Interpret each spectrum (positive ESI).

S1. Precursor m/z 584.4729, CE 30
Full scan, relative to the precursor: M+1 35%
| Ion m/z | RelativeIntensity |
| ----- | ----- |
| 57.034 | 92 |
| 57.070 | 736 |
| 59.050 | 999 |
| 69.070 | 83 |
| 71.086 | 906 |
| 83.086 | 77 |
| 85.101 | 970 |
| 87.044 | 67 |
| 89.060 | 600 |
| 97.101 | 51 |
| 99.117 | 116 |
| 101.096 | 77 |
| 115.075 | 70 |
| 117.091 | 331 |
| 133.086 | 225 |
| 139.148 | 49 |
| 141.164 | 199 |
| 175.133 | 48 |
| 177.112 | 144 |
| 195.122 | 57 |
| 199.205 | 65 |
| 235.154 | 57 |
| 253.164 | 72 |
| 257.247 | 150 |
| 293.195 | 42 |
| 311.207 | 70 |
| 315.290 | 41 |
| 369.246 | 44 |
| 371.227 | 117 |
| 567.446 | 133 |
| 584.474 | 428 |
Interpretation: Likely formula C30H62O9 ([M+NH4]+, ion C30H66NO9+). Likely class: Organooxygen compounds. Confidence 0.95. It comes off at 15.1 min.
Possible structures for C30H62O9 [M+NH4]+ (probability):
CCCCCCCCCCOCC(C)OCC(C)OCC(C)OCC(C)OCCOCCOCCOCCO (in silico) (0.22)
something else (0.78)
Peaks:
584.474 C30H66NO9+ precursor
567.446 C30H63O9+ loss of NH3
371.227 C16H35O9+
315.290 C19H39O3+
311.207 C14H31O7+
293.195 C14H29O6+
257.247 C16H33O2+
253.164 C11H25O6+
235.154 C11H23O5+
199.205 C13H27O+
195.122 C8H19O5+
177.112 C8H17O4+
175.133 C9H19O3+
141.164 C10H21+
139.148 C10H19+
133.086 C6H13O3+
117.091 C6H13O2+
115.075 C6H11O2+
101.096 C6H13O+
99.117 C7H15+
97.101 C7H13+
89.060 C4H9O2+
87.044 C4H7O2+
85.101 C6H13+
83.086 C6H11+
71.086 C5H11+
69.070 C5H9+
59.050 C3H7O+
57.070 C4H9+
57.034 C3H5O+

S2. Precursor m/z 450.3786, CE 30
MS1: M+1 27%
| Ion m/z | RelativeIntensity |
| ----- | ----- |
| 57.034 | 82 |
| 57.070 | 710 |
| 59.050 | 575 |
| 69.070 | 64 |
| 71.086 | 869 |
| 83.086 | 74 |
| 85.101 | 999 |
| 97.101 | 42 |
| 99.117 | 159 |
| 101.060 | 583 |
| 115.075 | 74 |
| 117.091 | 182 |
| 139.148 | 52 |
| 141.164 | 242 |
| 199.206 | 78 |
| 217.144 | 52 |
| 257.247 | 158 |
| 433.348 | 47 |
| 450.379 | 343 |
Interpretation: Likely formula C24H48O6 ([M+NH4]+, ion C24H52NO6+). Likely class: Organooxygen compounds. Confidence 0.97. It comes off at 15.1 min.
Peaks:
450.379 C24H52NO6+ precursor
257.247 C16H33O2+ loss of C8H19NO4
217.144 C11H21O4+
199.206 C13H27O+
141.164 C10H21+
139.148 C10H19+
117.091 C6H13O2+
115.075 C6H11O2+
101.060 C5H9O2+
99.117 C7H15+
97.101 C7H13+
85.101 C6H13+
83.086 C6H11+
71.086 C5H11+
69.070 C5H9+
59.050 C3H7O+
57.070 C4H9+
57.034 C3H5O+

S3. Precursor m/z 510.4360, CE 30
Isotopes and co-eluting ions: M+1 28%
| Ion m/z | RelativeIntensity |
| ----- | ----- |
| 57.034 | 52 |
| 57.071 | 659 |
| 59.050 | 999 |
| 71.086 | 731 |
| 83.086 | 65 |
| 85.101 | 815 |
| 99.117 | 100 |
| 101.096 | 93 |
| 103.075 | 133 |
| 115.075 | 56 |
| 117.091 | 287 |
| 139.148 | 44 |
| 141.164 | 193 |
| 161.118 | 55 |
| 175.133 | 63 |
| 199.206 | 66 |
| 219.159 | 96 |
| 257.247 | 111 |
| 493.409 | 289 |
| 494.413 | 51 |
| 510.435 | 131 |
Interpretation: Likely formula C27H56O7 ([M+NH4]+, ion C27H60NO7+). Likely class: Organooxygen compounds. Confidence 0.98. It comes off at 15.5 min.
Peaks:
510.435 C27H60NO7+ precursor
493.409 C27H57O7+ loss of NH3
257.247 C16H33O2+
219.159 C11H23O4+
199.206 C13H27O+
175.133 C9H19O3+
161.118 C8H17O3+
141.164 C10H21+
139.148 C10H19+
117.091 C6H13O2+
115.075 C6H11O2+
103.075 C5H11O2+
101.096 C6H13O+
99.117 C7H15+
85.101 C6H13+
83.086 C6H11+
71.086 C5H11+
59.050 C3H7O+
57.071 C4H9+
57.034 C3H5O+

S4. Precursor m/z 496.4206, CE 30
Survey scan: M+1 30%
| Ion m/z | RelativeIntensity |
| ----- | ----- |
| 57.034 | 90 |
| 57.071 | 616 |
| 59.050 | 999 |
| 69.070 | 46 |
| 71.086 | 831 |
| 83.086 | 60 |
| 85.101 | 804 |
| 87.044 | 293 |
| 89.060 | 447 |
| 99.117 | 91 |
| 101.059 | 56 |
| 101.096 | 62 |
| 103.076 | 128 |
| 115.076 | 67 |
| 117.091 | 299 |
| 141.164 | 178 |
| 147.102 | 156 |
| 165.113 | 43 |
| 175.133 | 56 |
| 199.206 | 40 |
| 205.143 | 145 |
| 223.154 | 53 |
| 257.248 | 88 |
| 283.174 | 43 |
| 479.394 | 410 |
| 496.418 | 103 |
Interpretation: Likely formula C26H54O7 ([M+NH4]+, ion C26H58NO7+). Confidence 0.95. It comes off at 14.9 min.
Possible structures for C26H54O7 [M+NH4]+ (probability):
CCCCCCCCCCOCC(C)OCC(C)OCC(C)OCC(C)OCCOCCO (in silico) (0.21)
something else (0.79)
Peaks:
496.418 C26H58NO7+ precursor
479.394 C26H55O7+ loss of NH3
283.174 C12H27O7+
257.248 C16H33O2+
223.154 C10H23O5+
205.143 C10H21O4+
199.206 C13H27O+
175.133 C9H19O3+
165.113 C7H17O4+
147.102 C7H15O3+
141.164 C10H21+
117.091 C6H13O2+
115.076 C6H11O2+
103.076 C5H11O2+
101.096 C6H13O+
101.059 C5H9O2+
99.117 C7H15+
87.044 C4H7O2+
85.101 C6H13+
83.086 C6H11+
71.086 C5H11+
69.070 C5H9+
59.050 C3H7O+
57.071 C4H9+
57.034 C3H5O+

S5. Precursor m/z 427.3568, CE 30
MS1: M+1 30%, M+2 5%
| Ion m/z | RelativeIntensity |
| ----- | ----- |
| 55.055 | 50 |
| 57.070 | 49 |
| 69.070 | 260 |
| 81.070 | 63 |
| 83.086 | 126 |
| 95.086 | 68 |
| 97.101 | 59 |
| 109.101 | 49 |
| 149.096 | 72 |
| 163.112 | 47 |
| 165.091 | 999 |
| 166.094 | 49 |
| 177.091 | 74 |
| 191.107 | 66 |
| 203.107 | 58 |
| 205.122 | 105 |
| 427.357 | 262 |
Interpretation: The ion is C29H47O2+. Likely class: Prenol lipids. Confidence 0.99. It comes off at 15.3 min.
Peaks:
427.357 C29H47O2+ precursor
205.122 C13H17O2+
203.107 C13H15O2+
191.107 C12H15O2+
177.091 C11H13O2+
165.091 C10H13O2+
163.112 C11H15O+
149.096 C10H13O+
109.101 C8H13+
97.101 C7H13+
95.086 C7H11+
83.086 C6H11+
81.070 C6H9+
69.070 C5H9+
57.070 C4H9+
55.055 C4H7+

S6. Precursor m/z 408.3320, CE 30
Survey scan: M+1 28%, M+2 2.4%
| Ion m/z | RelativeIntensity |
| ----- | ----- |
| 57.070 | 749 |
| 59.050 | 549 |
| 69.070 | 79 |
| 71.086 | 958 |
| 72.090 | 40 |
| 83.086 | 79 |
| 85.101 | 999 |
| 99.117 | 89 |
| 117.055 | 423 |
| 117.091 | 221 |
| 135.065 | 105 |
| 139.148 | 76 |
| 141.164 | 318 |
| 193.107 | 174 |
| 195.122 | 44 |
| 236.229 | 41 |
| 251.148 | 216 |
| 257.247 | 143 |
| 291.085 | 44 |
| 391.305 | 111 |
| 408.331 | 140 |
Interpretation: Likely formula C21H42O6 ([M+NH4]+, ion C21H46NO6+). Confidence 0.96. It comes off at 14.9 min.
Peaks:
408.331 C21H46NO6+ precursor
391.305 C21H43O6+ loss of NH3
257.247 C16H33O2+ loss of C5H13NO4
251.148 C11H23O6+ loss of C10H23N
195.122 C8H19O5+
193.107 C8H17O5+
141.164 C10H21+
139.148 C10H19+
135.065 C5H11O4+
117.091 C6H13O2+
117.055 C5H9O3+
99.117 C7H15+
85.101 C6H13+
83.086 C6H11+
71.086 C5H11+
69.070 C5H9+
59.050 C3H7O+
57.070 C4H9+

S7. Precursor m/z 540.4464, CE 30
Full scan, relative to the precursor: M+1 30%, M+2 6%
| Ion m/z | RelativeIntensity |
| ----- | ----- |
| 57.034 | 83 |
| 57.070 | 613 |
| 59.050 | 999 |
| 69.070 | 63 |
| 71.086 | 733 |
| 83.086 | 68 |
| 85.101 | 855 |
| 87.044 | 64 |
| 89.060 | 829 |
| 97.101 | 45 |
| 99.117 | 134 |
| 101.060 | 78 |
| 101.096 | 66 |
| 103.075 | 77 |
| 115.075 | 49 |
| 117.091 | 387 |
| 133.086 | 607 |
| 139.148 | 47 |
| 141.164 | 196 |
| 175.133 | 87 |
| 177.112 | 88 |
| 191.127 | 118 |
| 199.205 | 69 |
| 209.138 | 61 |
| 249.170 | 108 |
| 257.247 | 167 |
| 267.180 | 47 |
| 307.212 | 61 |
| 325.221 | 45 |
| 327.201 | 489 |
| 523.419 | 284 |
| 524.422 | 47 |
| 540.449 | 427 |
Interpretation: Likely formula C28H58O8 ([M+NH4]+, ion C28H62NO8+). Likely class: Organooxygen compounds. Confidence 0.95. It comes off at 15.1 min.
Possible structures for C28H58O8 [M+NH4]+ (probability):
CCCCCCCCCCOCC(C)OCC(C)OCC(C)OCC(C)OCCOCCOCCO (in silico) (0.22)
something else (0.78)
Peaks:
540.449 C28H62NO8+ precursor
523.419 C28H59O8+ loss of NH3
327.201 C14H31O8+
325.221 C15H33O7+
267.180 C12H27O6+
257.247 C16H33O2+
249.170 C12H25O5+
209.138 C9H21O5+
199.205 C13H27O+
191.127 C9H19O4+
175.133 C9H19O3+
141.164 C10H21+
139.148 C10H19+
117.091 C6H13O2+
115.075 C6H11O2+
103.075 C5H11O2+
101.096 C6H13O+
101.060 C5H9O2+
99.117 C7H15+
97.101 C7H13+
87.044 C4H7O2+
85.101 C6H13+
83.086 C6H11+
71.086 C5H11+
69.070 C5H9+
59.050 C3H7O+
57.070 C4H9+
57.034 C3H5O+

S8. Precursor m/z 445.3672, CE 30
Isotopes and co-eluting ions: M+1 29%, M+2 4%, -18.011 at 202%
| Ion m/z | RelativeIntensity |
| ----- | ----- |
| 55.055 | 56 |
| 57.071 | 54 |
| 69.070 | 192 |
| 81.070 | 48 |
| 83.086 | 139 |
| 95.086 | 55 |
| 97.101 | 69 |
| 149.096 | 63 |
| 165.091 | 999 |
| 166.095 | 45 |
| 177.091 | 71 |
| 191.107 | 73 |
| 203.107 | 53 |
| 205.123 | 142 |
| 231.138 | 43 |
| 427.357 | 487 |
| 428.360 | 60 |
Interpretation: The ion is C29H49O3+. Likely class: Prenol lipids. Confidence 1.00. It comes off at 15.3 min.
Peaks:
427.357 C29H47O2+ loss of H2O
231.138 C15H19O2+
205.123 C13H17O2+
203.107 C13H15O2+
191.107 C12H15O2+
177.091 C11H13O2+
165.091 C10H13O2+
149.096 C10H13O+
97.101 C7H13+
95.086 C7H11+
83.086 C6H11+
81.070 C6H9+
69.070 C5H9+
57.071 C4H9+
55.055 C4H7+

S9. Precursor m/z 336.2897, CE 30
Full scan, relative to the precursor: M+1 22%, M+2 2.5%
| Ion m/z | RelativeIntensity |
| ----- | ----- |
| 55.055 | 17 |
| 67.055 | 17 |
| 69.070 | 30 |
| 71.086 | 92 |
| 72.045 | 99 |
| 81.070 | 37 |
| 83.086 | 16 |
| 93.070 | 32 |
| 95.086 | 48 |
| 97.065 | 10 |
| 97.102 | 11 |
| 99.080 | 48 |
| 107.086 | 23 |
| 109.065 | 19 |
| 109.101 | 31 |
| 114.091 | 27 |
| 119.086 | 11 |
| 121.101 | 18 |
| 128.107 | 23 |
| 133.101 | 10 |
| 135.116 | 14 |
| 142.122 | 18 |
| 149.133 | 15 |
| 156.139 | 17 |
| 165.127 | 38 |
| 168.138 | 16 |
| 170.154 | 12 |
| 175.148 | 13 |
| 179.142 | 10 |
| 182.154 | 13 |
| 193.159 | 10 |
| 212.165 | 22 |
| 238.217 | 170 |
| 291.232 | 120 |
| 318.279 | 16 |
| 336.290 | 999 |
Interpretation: Likely formula C21H37NO2 ([M+H]+, ion C21H38NO2+). Confidence 0.73. It comes off at 14.9 min.
Peaks:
336.290 C21H38NO2+ precursor
318.279 C21H36NO+ loss of H2O
291.232 C19H31O2+ loss of C2H7N
238.217 C15H28NO+ loss of C6H10O
212.165 C12H22NO2+ loss of C9H16
193.159 C13H21O+ loss of C8H17NO
182.154 C11H20NO+ loss of C10H18O
179.142 C12H19O+ loss of C9H19NO
175.148 C13H19+ loss of C8H19NO2
170.154 C10H20NO+ loss of C11H18O
168.138 C10H18NO+ loss of C11H20O
165.127 C11H17O+ loss of C10H21NO
156.139 C9H18NO+ loss of C12H20O
149.133 C11H17+ loss of C10H21NO2
142.122 C8H16NO+ loss of C13H22O
135.116 C10H15+
133.101 C10H13+
128.107 C7H14NO+
121.101 C9H13+
119.086 C9H11+
114.091 C6H12NO+
109.101 C8H13+
109.065 C7H9O+
107.086 C8H11+
99.080 C6H11O+
97.102 C7H13+
97.065 C6H9O+
95.086 C7H11+
93.070 C7H9+
83.086 C6H11+
81.070 C6H9+
72.045 C3H6NO+
71.086 C5H11+
69.070 C5H9+
67.055 C5H7+
55.055 C4H7+

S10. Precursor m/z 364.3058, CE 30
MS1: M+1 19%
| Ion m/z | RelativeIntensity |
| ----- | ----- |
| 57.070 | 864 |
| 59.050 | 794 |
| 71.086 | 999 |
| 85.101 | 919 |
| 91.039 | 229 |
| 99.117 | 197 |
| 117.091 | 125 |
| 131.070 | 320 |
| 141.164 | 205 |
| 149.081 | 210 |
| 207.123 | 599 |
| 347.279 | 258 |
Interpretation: Best ion formula, uncertain: C19H42NO5+. Confidence 0.83. It comes off at 15.0 min.
Peaks:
347.279 C19H39O5+ loss of NH3
207.123 C9H19O5+ loss of C10H23N
149.081 C6H13O4+
141.164 C10H21+
131.070 C6H11O3+
117.091 C6H13O2+
99.117 C7H15+
91.039 C3H7O3+
85.101 C6H13+
71.086 C5H11+
59.050 C3H7O+
57.070 C4H9+

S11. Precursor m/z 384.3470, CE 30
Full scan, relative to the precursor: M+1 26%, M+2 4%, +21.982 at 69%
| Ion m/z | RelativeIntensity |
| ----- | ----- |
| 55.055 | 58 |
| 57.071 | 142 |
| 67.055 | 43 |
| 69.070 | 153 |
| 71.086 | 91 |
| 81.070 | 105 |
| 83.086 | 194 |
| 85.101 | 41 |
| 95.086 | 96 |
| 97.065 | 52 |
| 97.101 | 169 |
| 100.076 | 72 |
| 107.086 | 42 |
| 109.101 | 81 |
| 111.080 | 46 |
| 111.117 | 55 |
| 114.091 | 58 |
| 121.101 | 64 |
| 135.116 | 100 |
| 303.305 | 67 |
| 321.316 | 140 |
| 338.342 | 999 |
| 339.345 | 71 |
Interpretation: Likely formula C23H45NO3 ([M+H]+, ion C23H46NO3+). Confidence 0.98. It comes off at 15.2 min.
Peaks:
338.342 C22H44NO+ loss of CH2O2
321.316 C22H41O+ loss of CH5NO2
303.305 C22H39+ loss of CH7NO3
135.116 C10H15+
121.101 C9H13+
114.091 C6H12NO+
111.117 C8H15+
111.080 C7H11O+
109.101 C8H13+
107.086 C8H11+
100.076 C5H10NO+
97.101 C7H13+
97.065 C6H9O+
95.086 C7H11+
85.101 C6H13+
83.086 C6H11+
81.070 C6H9+
71.086 C5H11+
69.070 C5H9+
67.055 C5H7+
57.071 C4H9+
55.055 C4H7+

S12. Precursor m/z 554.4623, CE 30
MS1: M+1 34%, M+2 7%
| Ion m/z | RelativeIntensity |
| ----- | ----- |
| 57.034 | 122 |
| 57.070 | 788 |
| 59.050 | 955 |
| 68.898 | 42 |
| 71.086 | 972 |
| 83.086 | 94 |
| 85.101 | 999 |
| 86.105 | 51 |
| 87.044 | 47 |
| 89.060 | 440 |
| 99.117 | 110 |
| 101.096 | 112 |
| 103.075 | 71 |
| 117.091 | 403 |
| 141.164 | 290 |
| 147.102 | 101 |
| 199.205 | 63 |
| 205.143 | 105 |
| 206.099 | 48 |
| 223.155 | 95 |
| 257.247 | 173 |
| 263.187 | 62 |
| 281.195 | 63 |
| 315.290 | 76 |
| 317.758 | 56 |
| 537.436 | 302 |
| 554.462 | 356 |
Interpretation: Likely formula C29H60O8 ([M+NH4]+, ion C29H64NO8+). Likely class: Organooxygen compounds. Confidence 0.98. It comes off at 15.4 min.
Possible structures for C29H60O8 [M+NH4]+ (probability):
CCCCCCCCCCOCC(C)OCC(C)OCC(C)OCC(C)OCC(C)OCCOCCO (in silico) (0.22)
something else (0.78)
Peaks:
554.462 C29H64NO8+ precursor
537.436 C29H61O8+ loss of NH3
281.195 C13H29O6+
257.247 C16H33O2+
223.155 C10H23O5+
205.143 C10H21O4+
199.205 C13H27O+
147.102 C7H15O3+
141.164 C10H21+
117.091 C6H13O2+
103.075 C5H11O2+
101.096 C6H13O+
99.117 C7H15+
87.044 C4H7O2+
85.101 C6H13+
83.086 C6H11+
71.086 C5H11+
59.050 C3H7O+
57.070 C4H9+
57.034 C3H5O+

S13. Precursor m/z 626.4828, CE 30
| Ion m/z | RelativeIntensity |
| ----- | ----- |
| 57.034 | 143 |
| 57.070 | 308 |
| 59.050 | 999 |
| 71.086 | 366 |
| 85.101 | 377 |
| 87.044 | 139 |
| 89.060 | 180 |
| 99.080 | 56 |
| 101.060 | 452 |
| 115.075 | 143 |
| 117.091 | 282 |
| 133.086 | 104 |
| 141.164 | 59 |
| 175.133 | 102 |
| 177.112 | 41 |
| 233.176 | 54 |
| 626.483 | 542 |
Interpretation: Likely formula C32H64O10 ([M+NH4]+, ion C32H68NO10+). Confidence 0.92. It comes off at 15.0 min.
Peaks:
626.483 C32H68NO10+ precursor
233.176 C12H25O4+
177.112 C8H17O4+
175.133 C9H19O3+
141.164 C10H21+
133.086 C6H13O3+
117.091 C6H13O2+
115.075 C6H11O2+
101.060 C5H9O2+
99.080 C6H11O+
89.060 C4H9O2+
87.044 C4H7O2+
85.101 C6H13+
71.086 C5H11+
59.050 C3H7O+
57.070 C4H9+
57.034 C3H5O+

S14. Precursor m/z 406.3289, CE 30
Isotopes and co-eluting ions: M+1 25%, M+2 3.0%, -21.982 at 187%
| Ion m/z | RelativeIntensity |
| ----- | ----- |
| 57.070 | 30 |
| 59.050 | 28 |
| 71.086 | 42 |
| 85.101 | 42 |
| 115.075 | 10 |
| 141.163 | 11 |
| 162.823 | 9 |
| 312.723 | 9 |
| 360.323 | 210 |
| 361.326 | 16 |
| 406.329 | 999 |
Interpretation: The ion is C23H45NNaO3+. This ion alone may not settle the call. Confidence 0.93. It comes off at 15.3 min.
Peaks:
406.329 C23H45NNaO3+ precursor
360.323 C22H43NNaO+ loss of CH2O2
141.163 C10H21+
115.075 C6H11O2+
85.101 C6H13+
71.086 C5H11+
59.050 C3H7O+
57.070 C4H9+

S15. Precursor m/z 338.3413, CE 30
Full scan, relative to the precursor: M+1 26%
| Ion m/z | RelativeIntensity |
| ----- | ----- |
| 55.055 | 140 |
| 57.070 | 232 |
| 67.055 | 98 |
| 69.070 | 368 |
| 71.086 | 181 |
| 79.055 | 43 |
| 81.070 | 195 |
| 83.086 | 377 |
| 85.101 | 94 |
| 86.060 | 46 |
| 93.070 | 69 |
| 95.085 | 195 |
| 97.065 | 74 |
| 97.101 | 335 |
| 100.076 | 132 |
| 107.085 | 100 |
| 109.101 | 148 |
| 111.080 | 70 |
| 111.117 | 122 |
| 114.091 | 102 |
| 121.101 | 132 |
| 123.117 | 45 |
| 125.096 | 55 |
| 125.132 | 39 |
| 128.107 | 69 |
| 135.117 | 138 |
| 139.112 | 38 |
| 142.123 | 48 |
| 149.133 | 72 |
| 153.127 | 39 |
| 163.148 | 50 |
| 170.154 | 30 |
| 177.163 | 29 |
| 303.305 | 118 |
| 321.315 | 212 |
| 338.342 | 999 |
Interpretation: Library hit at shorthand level: FA 22:1 amide | C22H43NO | [M+H]+. Belongs to fatty acid amide. Possibly an in-source product of S11. It comes off at 15.3 min.
Peaks:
338.342 C22H44NO+ precursor
321.315 C22H41O+ loss of NH3
303.305 C22H39+ loss of H2O + NH3
177.163 C13H21+ loss of C9H23NO
170.154 C10H20NO+ loss of C12H24
163.148 C12H19+ loss of C10H25NO
149.133 C11H17+ loss of C11H27NO
142.123 C8H16NO+ loss of C14H28
139.112 C9H15O+ loss of C13H29N
135.117 C10H15+
128.107 C7H14NO+
125.132 C9H17+
125.096 C8H13O+
123.117 C9H15+
121.101 C9H13+
114.091 C6H12NO+
111.117 C8H15+
111.080 C7H11O+
109.101 C8H13+
107.085 C8H11+
100.076 C5H10NO+
97.101 C7H13+
97.065 C6H9O+
95.085 C7H11+
93.070 C7H9+
86.060 C4H8NO+
85.101 C6H13+
83.086 C6H11+
81.070 C6H9+
79.055 C6H7+
71.086 C5H11+
69.070 C5H9+
67.055 C5H7+
57.070 C4H9+
55.055 C4H7+

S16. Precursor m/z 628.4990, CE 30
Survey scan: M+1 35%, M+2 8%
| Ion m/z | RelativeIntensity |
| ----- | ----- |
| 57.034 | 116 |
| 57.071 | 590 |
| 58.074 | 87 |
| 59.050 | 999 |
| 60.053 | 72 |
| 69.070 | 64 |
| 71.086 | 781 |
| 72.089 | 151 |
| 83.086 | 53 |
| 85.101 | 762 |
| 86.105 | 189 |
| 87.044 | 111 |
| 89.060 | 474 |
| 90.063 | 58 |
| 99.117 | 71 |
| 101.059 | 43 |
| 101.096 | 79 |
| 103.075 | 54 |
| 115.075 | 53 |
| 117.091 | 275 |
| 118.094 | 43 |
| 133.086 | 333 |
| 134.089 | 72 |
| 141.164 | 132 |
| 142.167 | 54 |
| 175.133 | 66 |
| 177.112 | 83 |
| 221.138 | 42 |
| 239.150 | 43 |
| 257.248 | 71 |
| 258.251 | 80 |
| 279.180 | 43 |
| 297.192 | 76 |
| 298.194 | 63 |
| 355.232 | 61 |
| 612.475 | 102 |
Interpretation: Likely formula C32H66O10 ([M+NH4]+, ion C32H70NO10+). Likely class: Organooxygen compounds. Confidence 0.93. It comes off at 14.9 min.
Possible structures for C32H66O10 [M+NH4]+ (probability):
CCCCCCCCCCOCC(C)OCC(C)OCC(C)OCC(C)OCCOCCOCCOCCOCCO (in silico) (0.17)
something else (0.83)
Peaks:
355.232 C16H35O8+
297.192 C13H29O7+
279.180 C13H27O6+
257.248 C16H33O2+
221.138 C10H21O5+
177.112 C8H17O4+
175.133 C9H19O3+
141.164 C10H21+
133.086 C6H13O3+
117.091 C6H13O2+
115.075 C6H11O2+
103.075 C5H11O2+
101.096 C6H13O+
101.059 C5H9O2+
99.117 C7H15+
89.060 C4H9O2+
87.044 C4H7O2+
85.101 C6H13+
83.086 C6H11+
71.086 C5H11+
69.070 C5H9+
59.050 C3H7O+
57.071 C4H9+
57.034 C3H5O+

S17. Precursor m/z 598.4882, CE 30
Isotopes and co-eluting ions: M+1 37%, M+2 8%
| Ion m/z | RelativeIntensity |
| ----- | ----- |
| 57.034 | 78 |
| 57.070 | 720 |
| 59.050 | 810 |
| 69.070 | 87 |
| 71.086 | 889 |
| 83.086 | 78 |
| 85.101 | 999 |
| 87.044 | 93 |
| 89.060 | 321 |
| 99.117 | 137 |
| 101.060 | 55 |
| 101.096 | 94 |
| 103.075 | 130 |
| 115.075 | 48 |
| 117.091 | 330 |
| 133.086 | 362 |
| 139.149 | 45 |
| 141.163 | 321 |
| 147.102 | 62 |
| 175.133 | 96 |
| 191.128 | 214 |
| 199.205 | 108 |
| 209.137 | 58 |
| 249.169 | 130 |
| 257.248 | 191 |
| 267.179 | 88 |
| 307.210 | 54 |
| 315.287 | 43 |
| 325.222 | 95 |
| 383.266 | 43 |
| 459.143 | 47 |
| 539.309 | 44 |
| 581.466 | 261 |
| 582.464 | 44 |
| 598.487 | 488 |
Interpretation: Likely formula C31H64O9 ([M+NH4]+, ion C31H68NO9+). Likely class: Organooxygen compounds. Confidence 0.91. It comes off at 15.3 min.
Possible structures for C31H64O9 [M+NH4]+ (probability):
CCCCCCCCCCOCC(C)OCC(C)OCC(C)OCC(C)OCC(C)OCCOCCOCCO (in silico) (0.13)
something else (0.87)
Peaks:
598.487 C31H68NO9+ precursor
325.222 C15H33O7+
267.179 C12H27O6+
257.248 C16H33O2+
249.169 C12H25O5+
209.137 C9H21O5+
199.205 C13H27O+
191.128 C9H19O4+
175.133 C9H19O3+
147.102 C7H15O3+
141.163 C10H21+
139.149 C10H19+
117.091 C6H13O2+
115.075 C6H11O2+
103.075 C5H11O2+
101.096 C6H13O+
101.060 C5H9O2+
99.117 C7H15+
87.044 C4H7O2+
85.101 C6H13+
83.086 C6H11+
71.086 C5H11+
69.070 C5H9+
59.050 C3H7O+
57.070 C4H9+
57.034 C3H5O+

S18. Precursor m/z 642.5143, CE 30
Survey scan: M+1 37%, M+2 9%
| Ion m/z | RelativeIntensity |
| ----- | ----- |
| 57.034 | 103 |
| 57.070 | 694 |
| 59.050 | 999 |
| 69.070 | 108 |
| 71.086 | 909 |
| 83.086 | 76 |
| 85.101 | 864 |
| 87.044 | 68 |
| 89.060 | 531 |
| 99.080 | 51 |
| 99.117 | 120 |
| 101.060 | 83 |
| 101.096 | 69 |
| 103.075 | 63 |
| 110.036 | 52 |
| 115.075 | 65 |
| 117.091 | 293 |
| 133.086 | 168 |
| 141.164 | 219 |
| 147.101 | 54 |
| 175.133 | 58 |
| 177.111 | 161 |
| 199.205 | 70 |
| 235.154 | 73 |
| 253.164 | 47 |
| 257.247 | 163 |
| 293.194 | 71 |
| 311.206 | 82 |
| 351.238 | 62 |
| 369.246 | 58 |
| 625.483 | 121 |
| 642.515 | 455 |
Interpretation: Likely formula C33H68O10 ([M+NH4]+, ion C33H72NO10+). Likely class: Organooxygen compounds. Confidence 0.98. It comes off at 15.3 min.
Possible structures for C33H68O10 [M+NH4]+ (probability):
CCCCCCCCCCOCC(C)OCC(C)OCC(C)OCC(C)OCC(C)OCCOCCOCCOCCO (in silico) (0.21)
something else (0.79)
Peaks:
642.515 C33H72NO10+ precursor
351.238 C17H35O7+
311.206 C14H31O7+
257.247 C16H33O2+
253.164 C11H25O6+
235.154 C11H23O5+
199.205 C13H27O+
177.111 C8H17O4+
175.133 C9H19O3+
147.101 C7H15O3+
141.164 C10H21+
133.086 C6H13O3+
117.091 C6H13O2+
115.075 C6H11O2+
103.075 C5H11O2+
101.096 C6H13O+
101.060 C5H9O2+
99.117 C7H15+
99.080 C6H11O+
89.060 C4H9O2+
87.044 C4H7O2+
85.101 C6H13+
83.086 C6H11+
71.086 C5H11+
69.070 C5H9+
59.050 C3H7O+
57.070 C4H9+
57.034 C3H5O+

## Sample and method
Instrument: Thermo Scientific Q Exactive Plus
